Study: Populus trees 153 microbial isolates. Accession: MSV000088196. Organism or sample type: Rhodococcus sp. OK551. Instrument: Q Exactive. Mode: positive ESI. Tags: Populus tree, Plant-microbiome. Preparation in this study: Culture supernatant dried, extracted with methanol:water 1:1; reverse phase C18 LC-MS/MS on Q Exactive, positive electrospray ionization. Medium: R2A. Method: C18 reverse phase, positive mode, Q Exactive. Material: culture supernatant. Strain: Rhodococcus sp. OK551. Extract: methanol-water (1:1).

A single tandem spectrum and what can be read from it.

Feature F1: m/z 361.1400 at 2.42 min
128.0707:100[C6H10NO2+] 158.0814:9[C7H12NO3+] 173.0599:13[C11H9O2+] 190.0864:10[C11H12NO2+] 198.0762:12[C9H12NO4+] 200.0919:7[C9H14NO4+] 201.1057:6 217.1339:23[C13H17N2O+] 218.1373:6 245.1287:7[C14H17N2O2+] 253.1338:6[C16H17N2O+] 255.1495:6[C16H19N2O+] 263.1182:5[C17H15N2O+] 299.1393:13[C17H19N2O3+] 315.1341:8[C17H19N2O4+] 317.1500:14[C17H21N2O4+] 343.1292:8[C18H19N2O5+] 361.1398:38[C18H21N2O6+ precursor]
Which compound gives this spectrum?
Ion C18H21N2O6+, likely [M+H]+ of C18H20N2O6; structure open. Estimated probability 0.94.
